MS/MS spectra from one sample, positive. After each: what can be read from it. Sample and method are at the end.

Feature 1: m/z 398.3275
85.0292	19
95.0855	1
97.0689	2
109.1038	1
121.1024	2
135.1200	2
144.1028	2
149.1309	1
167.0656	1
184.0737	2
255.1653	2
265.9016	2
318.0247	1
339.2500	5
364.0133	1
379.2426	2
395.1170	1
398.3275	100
Fragments are those of a acylcarnitine. Mass fits CAR 16:1, C23H43NO4, as [M+H]+. Elutes at 8.3 min.
Assigned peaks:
85.0292 C4H5O2+
95.0855 C7H11+
149.1309 C11H17+
339.2500 C20H35O4+ (loss of C3H9N)
398.3275 C23H44NO4+ (precursor)

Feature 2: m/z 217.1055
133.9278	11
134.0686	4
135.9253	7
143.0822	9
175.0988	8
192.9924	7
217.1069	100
No confident match or formula. Elutes at 10.9 min.

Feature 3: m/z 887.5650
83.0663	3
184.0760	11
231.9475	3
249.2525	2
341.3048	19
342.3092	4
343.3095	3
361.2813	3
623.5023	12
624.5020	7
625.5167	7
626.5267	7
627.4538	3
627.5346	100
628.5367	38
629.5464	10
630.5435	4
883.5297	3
C47H84O13P+; most likely C47H83O13P as [M+H]+. No structure assigned. Confidence 0.94. Elutes at 10.2 min.
Assigned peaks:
341.3048 C21H41O3+
627.5346 C41H71O4+
629.5464 C41H73O4+

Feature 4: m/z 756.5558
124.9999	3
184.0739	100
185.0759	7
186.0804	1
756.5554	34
C42H79NO8P+; most likely C42H78NO8P as [M+H]+. No structure assigned. Class: Glycerophospholipids. Confidence 0.98. Elutes at 10.8 min.

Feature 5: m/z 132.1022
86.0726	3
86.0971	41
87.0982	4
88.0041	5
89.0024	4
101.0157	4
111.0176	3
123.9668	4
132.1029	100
C6H14NO2+; most likely C6H13NO2 as [M+H]+. No structure assigned. Class: Carboxylic acids and derivatives. Confidence 0.95. Elutes at 11.2 min.
Ranked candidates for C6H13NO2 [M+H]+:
Leucine, CC(C)CC(N)C(=O)O, p=0.06
Isoleucine, CCC(C)C(N)C(=O)O, p=0.06
Norleucine, CCCCC(N)C(=O)O, p=0.04
none of these, p=0.84
Assigned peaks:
86.0971 C5H12N+ (loss of CH2O2)
132.1029 C6H14NO2+ (precursor)

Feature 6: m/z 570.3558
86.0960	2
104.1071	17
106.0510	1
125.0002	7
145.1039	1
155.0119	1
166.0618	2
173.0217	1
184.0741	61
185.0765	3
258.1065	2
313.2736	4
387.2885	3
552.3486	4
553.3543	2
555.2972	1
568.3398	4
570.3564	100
lysophosphatidylcholine; LPC 22:5; C30H52NO7P; [M+H]+. Double-bond position and branching are not determined. Elutes at 8.4 min.
Assigned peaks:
104.1071 C5H14NO+
125.0002 C2H6O4P+
184.0741 C12H10NO+
313.2736 C19H37O3+
387.2885 C25H39O3+
570.3564 C30H53NO7P+ (precursor)

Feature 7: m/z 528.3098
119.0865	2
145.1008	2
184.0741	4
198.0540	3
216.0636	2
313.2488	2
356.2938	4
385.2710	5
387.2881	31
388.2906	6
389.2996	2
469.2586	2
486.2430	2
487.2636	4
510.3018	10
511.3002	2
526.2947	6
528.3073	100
Composition C27H47NO7P+; not identified further. Confidence 0.99. Elutes at 8.4 min.
Assigned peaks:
145.1008 C11H13+
184.0741 C12H10NO+
198.0540 C12H8NO2+
356.2938 C24H38NO+
387.2881 C25H39O3+
528.3073 C27H47NO7P+ (precursor)

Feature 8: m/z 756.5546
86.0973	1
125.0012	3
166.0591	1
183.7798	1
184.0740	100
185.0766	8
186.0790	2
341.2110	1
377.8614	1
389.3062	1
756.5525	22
[M+H]+ of PC 34:3, C42H78NO8P (rule-based lipid annotation). Elutes at 10.6 min.

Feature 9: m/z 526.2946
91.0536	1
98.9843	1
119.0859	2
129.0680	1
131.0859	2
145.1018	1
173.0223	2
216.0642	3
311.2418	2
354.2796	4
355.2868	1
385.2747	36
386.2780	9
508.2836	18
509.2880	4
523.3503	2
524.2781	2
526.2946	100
Level 3: LPE 22:6 | C27H44NO7P | [M+H]+. Elutes at 8.2 min.
Assigned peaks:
119.0859 C9H11+
131.0859 C10H11+
216.0642 C12H10NO3+
354.2796 C24H36NO+
385.2747 C25H37O3+
508.2836 C27H43NO6P+ (loss of H2O)
526.2946 C27H45NO7P+ (precursor)

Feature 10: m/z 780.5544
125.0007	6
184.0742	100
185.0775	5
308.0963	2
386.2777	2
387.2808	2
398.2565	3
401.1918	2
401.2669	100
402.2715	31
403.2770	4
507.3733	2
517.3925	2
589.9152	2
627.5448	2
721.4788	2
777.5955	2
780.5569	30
Fragments are those of a phosphatidylcholine. Mass fits PC 36:5, C44H78NO8P, as [M+H]+. Elutes at 9.9 min.
Assigned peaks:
184.0742 C12H10NO+

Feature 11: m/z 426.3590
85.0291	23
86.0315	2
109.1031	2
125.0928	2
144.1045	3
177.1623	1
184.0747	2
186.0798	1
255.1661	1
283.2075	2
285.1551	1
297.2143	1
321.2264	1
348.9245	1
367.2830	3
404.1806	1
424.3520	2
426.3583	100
Composition C25H48NO4+; not identified further. Class: Fatty Acyls. Confidence 0.95. Elutes at 9.0 min.
Assigned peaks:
85.0291 C4H5O2+
177.1623 C13H21+
367.2830 C22H39O4+ (loss of C3H9N)
426.3583 C25H48NO4+ (precursor)

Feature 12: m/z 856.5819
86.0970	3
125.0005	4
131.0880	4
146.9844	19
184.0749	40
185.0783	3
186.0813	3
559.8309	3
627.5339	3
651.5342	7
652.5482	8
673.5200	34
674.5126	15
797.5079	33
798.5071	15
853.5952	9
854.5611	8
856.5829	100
Composition C48H84NNaO8P+; not identified further. Class: Glycerophospholipids. Confidence 0.97. Elutes at 10.0 min.
Assigned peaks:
86.0970 C5H12N+
146.9844 C4H4O4P+
184.0749 C12H10NO+
673.5200 C45H69O4+
797.5079 C45H75NaO8P+ (loss of C3H9N)
798.5071 C44H74NNaO8P+ (loss of C4H10)
856.5829 C48H84NNaO8P+ (precursor)

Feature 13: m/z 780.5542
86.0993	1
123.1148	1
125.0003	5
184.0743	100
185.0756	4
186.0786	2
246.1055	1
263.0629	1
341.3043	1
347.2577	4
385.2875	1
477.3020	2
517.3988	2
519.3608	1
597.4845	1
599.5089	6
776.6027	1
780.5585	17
Composition C42H80NNaO8P+; not identified further. This ion alone may not settle the call. Confidence 0.90. Elutes at 10.1 min.
Assigned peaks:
184.0743 C12H10NO+
347.2577 C22H35O3+
599.5089 C34H73NaO4P+

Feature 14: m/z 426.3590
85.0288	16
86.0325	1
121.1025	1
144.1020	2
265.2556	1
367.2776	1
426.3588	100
Composition C25H48NO4+; not identified further. Confidence 1.00. Elutes at 9.0 min.
Assigned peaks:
85.0288 C4H5O2+
144.1020 C7H14NO2+
426.3588 C25H48NO4+ (precursor)

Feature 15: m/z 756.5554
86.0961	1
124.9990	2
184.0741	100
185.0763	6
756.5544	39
C42H79NO8P+; most likely C42H78NO8P as [M+H]+. No structure assigned. Confidence 0.98. Elutes at 10.9 min.
Assigned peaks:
184.0741 C12H10NO+
756.5544 C42H79NO8P+ (precursor)

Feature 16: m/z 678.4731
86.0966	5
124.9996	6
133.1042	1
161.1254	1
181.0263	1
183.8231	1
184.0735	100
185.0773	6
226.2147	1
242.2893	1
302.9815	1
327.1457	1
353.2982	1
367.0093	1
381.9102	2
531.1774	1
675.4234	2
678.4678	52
Composition C35H69NO9P+; not identified further. Confidence 0.98. Elutes at 10.5 min.
Assigned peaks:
86.0966 C5H12N+
124.9996 C2H6O4P+
184.0735 C5H15NO4P+
678.4678 C35H69NO9P+ (precursor)

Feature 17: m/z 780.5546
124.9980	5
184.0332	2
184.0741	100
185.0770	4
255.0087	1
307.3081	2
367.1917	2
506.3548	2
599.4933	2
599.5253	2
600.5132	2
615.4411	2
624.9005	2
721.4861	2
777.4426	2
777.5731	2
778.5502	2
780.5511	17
Level 3: PC 36:5 | C44H78NO8P | [M+H]+. Elutes at 10.4 min.
Assigned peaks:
184.0741 C12H10NO+
780.5511 C44H79NO8P+ (precursor)

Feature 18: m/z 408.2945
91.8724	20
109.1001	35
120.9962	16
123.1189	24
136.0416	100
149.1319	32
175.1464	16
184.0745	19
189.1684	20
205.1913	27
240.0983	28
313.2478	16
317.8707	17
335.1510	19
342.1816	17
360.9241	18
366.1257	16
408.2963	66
No annotation. Elutes at 9.0 min.

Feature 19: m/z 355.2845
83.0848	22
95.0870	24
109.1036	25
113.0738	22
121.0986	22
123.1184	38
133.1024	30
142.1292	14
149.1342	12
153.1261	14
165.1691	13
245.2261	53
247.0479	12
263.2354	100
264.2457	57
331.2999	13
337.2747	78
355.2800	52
Composition C21H39O4+; not identified further. Confidence 0.99. Elutes at 9.8 min.
Assigned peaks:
83.0848 C6H11+
153.1261 C10H17O+
245.2261 C18H29+
263.2354 C18H31O+ (loss of C3H8O3)
337.2747 C21H37O3+ (loss of H2O)
355.2800 C21H39O4+ (precursor)

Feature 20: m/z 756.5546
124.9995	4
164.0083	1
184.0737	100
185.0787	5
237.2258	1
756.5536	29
phosphatidylcholine; PC 34:3; C42H78NO8P; [M+H]+. Elutes at 10.6 min.

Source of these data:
Species: Mus musculus
Instrument: maXis
Run details: health: autism spectrum disorder model
Dataset: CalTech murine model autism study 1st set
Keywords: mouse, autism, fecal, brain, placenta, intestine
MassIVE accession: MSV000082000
